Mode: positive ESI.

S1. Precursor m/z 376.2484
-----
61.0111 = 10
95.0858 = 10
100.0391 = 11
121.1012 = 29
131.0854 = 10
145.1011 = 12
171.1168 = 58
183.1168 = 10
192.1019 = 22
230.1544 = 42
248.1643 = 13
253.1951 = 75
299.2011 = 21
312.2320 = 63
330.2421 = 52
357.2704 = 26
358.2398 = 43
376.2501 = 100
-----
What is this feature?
Ion C22H34NO4+, likely [M+H]+ of C22H33NO4; structure open. Retention 4.7 min.
Assigned peaks: 376.2501 = precursor | 330.2421 = C21H32NO2+ (loss of CH2O2) | 312.2320 = C21H30NO+ (loss of CH2O2 + H2O) | 299.2011 = C20H27O2+ (loss of C2H7NO2) | 253.1951 = C19H25+ | 248.1643 = C15H22NO2+ | 230.1544 = C15H20NO+ | 192.1019 = C11H14NO2+ | 183.1168 = C14H15+ | 171.1168 = C13H15+ | 145.1011 = C11H13+ | 131.0854 = C10H11+ | 121.1012 = C9H13+ | 100.0391 = C4H6NO2+ | 95.0858 = C7H11+

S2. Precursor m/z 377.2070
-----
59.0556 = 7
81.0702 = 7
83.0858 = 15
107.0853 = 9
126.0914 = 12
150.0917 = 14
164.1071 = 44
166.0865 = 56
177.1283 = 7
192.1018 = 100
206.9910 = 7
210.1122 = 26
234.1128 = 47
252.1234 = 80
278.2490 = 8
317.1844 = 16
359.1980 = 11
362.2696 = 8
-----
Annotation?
Tentative composition C20H29N2O5+. Retention 4.9 min.
Assigned peaks: 359.1980 = C20H27N2O4+ (loss of H2O) | 252.1234 = C13H18NO4+ | 234.1128 = C13H16NO3+ | 210.1122 = C11H16NO3+ | 192.1018 = C11H14NO2+ | 177.1283 = C12H17O+ | 166.0865 = C9H12NO2+ | 164.1071 = C10H14NO+ | 150.0917 = C9H12NO+ | 126.0914 = C7H12NO+ | 107.0853 = C8H11+ | 83.0858 = C6H11+ | 81.0702 = C6H9+

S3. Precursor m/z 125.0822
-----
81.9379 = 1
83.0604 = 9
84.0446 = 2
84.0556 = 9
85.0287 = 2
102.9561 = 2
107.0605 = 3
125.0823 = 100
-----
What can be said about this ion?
Ion formula C5H9N4+; adduct and structure open. Retention 10.1 min.
Assigned peaks: 125.0823 = precursor | 84.0556 = C3H6N3+ (loss of C2H3N) | 83.0604 = C4H7N2+ (loss of CH2N2)

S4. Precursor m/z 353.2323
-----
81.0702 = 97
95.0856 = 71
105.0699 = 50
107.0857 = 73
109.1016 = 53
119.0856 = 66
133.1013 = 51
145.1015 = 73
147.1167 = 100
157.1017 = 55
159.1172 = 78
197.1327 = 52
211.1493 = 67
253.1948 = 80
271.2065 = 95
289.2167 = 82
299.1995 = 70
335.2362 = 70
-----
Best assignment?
Level 3: related to the [M+H-H2O]+ ion of a known compound, CC1CCC2(CO)C(C(=O)O)=CCCC2C1(C)CCC(CO)CCO, with +O (+15.9949 Da). That gives C20H33O5+. Treat the relationship as a lead only. Retention 3.6 min.
Assigned peaks: 299.1995 = C20H27O2+ (loss of 3 H2O) | 289.2167 = C19H29O2+ (loss of CH2O2 + H2O) | 271.2065 = C19H27O+ (loss of CH6O4) | 159.1172 = C12H15+ | 157.1017 = C12H13+ | 147.1167 = C11H15+ | 145.1015 = C11H13+ | 133.1013 = C10H13+ | 119.0856 = C9H11+ | 109.1016 = C8H13+ | 107.0857 = C8H11+ | 105.0699 = C8H9+ | 95.0856 = C7H11+ | 81.0702 = C6H9+

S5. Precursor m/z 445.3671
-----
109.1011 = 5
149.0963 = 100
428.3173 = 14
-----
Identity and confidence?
Ion formula C29H49O3+; adduct and structure open. Retention 6.0 min.
Assigned peaks: 149.0963 = C10H13O+ | 109.1011 = C8H13+

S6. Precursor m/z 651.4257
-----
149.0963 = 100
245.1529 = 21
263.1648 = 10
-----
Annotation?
Unknown. Retention 6.8 min.

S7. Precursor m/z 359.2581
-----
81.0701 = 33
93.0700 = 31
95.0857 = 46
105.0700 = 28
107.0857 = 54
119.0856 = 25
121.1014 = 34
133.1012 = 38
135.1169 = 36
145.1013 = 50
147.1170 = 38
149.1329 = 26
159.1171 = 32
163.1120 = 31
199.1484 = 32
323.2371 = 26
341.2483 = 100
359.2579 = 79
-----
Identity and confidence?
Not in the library, but it fragments like Alfaxalone (CC(=O)C1CCC2C3CCC4CC(O)CCC4(C)C3C(=O)CC12C) offset by +26.0157 = +C2H2. That gives C23H34O3 ([M+H]+). Suggests C2H2 more (two carbons and a double bond). Treat the relationship as a lead only. Retention 4.8 min.
Assigned peaks: 359.2579 = precursor | 341.2483 = C23H33O2+ (loss of H2O) | 323.2371 = C23H31O+ (loss of 2 H2O) | 199.1484 = C15H19+ | 163.1120 = C11H15O+ | 159.1171 = C12H15+ | 149.1329 = C11H17+ | 147.1170 = C11H15+ | 145.1013 = C11H13+ | 135.1169 = C10H15+ | 133.1012 = C10H13+ | 121.1014 = C9H13+ | 119.0856 = C9H11+ | 107.0857 = C8H11+ | 105.0700 = C8H9+ | 95.0857 = C7H11+ | 93.0700 = C7H9+ | 81.0701 = C6H9+

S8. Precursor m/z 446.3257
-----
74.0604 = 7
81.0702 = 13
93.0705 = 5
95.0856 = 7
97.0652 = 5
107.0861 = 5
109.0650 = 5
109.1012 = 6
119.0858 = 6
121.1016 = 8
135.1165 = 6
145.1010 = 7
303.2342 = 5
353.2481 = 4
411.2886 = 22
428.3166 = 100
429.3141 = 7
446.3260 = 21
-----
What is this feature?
Ion formula C27H44NO4+; adduct and structure open. Retention 5.4 min.
Assigned peaks: 446.3260 = precursor | 428.3166 = C27H42NO3+ (loss of H2O) | 411.2886 = C27H39O3+ (loss of H2O + NH3) | 353.2481 = C24H33O2+ (loss of C3H11NO2) | 145.1010 = C11H13+ | 135.1165 = C10H15+ | 121.1016 = C9H13+ | 119.0858 = C9H11+ | 109.1012 = C8H13+ | 109.0650 = C7H9O+ | 107.0861 = C8H11+ | 97.0652 = C6H9O+ | 95.0856 = C7H11+ | 93.0705 = C7H9+ | 81.0702 = C6H9+ | 74.0604 = C3H8NO+

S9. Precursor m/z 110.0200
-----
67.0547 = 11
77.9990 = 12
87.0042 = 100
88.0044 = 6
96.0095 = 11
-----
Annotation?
No confident match or formula. Retention 5.5 min.

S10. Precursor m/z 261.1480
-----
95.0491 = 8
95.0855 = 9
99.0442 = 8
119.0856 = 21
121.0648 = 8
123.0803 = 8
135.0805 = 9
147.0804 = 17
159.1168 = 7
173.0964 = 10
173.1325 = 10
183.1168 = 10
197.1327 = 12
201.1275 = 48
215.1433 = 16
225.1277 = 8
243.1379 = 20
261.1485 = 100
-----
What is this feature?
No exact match. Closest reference: Rupestonic acid, C=C(C(=O)O)C1CCC(C)C2CC(=O)C(C)=C2C1 ([M+H]+ 249.1485), shifted by +12.0000 (+C). That gives C16H20O3 ([M+H]+). Treat the relationship as a lead only. Retention 5.3 min.
Assigned peaks: 261.1485 = precursor | 243.1379 = C16H19O2+ (loss of H2O) | 225.1277 = C16H17O+ (loss of 2 H2O) | 215.1433 = C15H19O+ (loss of CH2O2) | 201.1275 = C14H17O+ (loss of C2H4O2) | 197.1327 = C15H17+ (loss of CH2O2 + H2O) | 183.1168 = C14H15+ (loss of C2H6O3) | 173.1325 = C13H17+ (loss of C3H4O3) | 173.0964 = C12H13O+ (loss of C4H8O2) | 159.1168 = C12H15+ | 147.0804 = C10H11O+ | 135.0805 = C9H11O+ | 123.0803 = C8H11O+ | 121.0648 = C8H9O+ | 119.0856 = C9H11+ | 95.0855 = C7H11+ | 95.0491 = C6H7O+

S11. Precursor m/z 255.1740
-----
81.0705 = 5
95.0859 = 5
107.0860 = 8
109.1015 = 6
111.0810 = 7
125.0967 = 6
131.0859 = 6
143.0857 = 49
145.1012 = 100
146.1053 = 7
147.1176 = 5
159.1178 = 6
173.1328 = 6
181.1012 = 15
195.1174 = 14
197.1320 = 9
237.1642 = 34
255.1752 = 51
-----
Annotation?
Tentative composition C18H23O+. Retention 5.4 min.
Assigned peaks: 255.1752 = precursor | 237.1642 = C18H21+ (loss of H2O) | 197.1320 = C15H17+ (loss of C3H6O) | 195.1174 = C15H15+ (loss of C3H8O) | 181.1012 = C14H13+ (loss of C4H10O) | 173.1328 = C13H17+ (loss of C5H6O) | 159.1178 = C12H15+ (loss of C6H8O) | 147.1176 = C11H15+ | 145.1012 = C11H13+ | 143.0857 = C11H11+ | 131.0859 = C10H11+ | 125.0967 = C8H13O+ | 111.0810 = C7H11O+ | 109.1015 = C8H13+ | 107.0860 = C8H11+ | 95.0859 = C7H11+ | 81.0705 = C6H9+

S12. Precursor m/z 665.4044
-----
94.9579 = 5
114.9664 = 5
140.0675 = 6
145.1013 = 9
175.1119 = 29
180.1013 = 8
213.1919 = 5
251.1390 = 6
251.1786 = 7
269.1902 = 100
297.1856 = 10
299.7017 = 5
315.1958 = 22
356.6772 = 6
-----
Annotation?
Ion formula C40H57O8+; adduct and structure open. Retention 4.0 min.
Assigned peaks: 315.1958 = C20H27O3+ | 297.1856 = C20H25O2+ | 269.1902 = C19H25O+ | 251.1786 = C19H23+ | 175.1119 = C12H15O+ | 145.1013 = C11H13+

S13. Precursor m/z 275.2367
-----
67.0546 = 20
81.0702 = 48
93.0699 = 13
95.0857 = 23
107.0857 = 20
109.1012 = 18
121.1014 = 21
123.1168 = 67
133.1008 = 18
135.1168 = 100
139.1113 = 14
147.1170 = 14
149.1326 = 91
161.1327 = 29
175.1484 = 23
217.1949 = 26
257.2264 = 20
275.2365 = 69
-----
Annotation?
Ion formula C19H31O+; adduct and structure open. Retention 5.9 min.
Assigned peaks: 275.2365 = precursor | 257.2264 = C19H29+ (loss of H2O) | 217.1949 = C16H25+ (loss of C3H6O) | 175.1484 = C13H19+ | 161.1327 = C12H17+ | 149.1326 = C11H17+ | 147.1170 = C11H15+ | 139.1113 = C9H15O+ | 135.1168 = C10H15+ | 133.1008 = C10H13+ | 123.1168 = C9H15+ | 121.1014 = C9H13+ | 109.1012 = C8H13+ | 107.0857 = C8H11+ | 95.0857 = C7H11+ | 93.0699 = C7H9+ | 81.0702 = C6H9+ | 67.0546 = C5H7+

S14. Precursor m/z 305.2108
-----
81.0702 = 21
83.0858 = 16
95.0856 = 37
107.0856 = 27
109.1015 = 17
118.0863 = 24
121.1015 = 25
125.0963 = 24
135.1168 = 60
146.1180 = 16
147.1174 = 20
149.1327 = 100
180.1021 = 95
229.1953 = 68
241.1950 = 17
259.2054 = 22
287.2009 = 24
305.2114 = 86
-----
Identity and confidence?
Ion formula C19H29O3+; adduct and structure open. Retention 4.6 min.
Assigned peaks: 305.2114 = precursor | 287.2009 = C19H27O2+ (loss of H2O) | 259.2054 = C18H27O+ (loss of CH2O2) | 241.1950 = C18H25+ (loss of CH2O2 + H2O) | 229.1953 = C17H25+ (loss of C2H4O3) | 149.1327 = C11H17+ | 147.1174 = C11H15+ | 135.1168 = C10H15+ | 125.0963 = C8H13O+ | 121.1015 = C9H13+ | 109.1015 = C8H13+ | 107.0856 = C8H11+ | 95.0856 = C7H11+ | 83.0858 = C6H11+ | 81.0702 = C6H9+

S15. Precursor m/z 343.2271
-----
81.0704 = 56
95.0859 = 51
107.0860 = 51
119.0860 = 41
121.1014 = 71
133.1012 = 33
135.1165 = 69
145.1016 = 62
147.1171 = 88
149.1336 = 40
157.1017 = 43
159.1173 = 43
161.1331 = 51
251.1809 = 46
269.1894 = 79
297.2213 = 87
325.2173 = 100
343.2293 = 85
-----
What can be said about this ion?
Ion formula C22H31O3+; adduct and structure open. Retention 4.3 min.
Assigned peaks: 343.2293 = precursor | 325.2173 = C22H29O2+ (loss of H2O) | 297.2213 = C21H29O+ (loss of CH2O2) | 269.1894 = C19H25O+ (loss of C3H6O2) | 161.1331 = C12H17+ | 159.1173 = C12H15+ | 157.1017 = C12H13+ | 147.1171 = C11H15+ | 145.1016 = C11H13+ | 135.1165 = C10H15+ | 133.1012 = C10H13+ | 121.1014 = C9H13+ | 119.0860 = C9H11+ | 107.0860 = C8H11+ | 95.0859 = C7H11+ | 81.0704 = C6H9+

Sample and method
Source: Rattus norvegicus
Mass spectrometer: Q Exactive
Preparation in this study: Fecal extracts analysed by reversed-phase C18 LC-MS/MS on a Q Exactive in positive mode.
Setting: chronic disruption of rhythms
Material: feces
Treatment: prebiotic diet
Data set: ONR Primary - Rat - fecal
Repository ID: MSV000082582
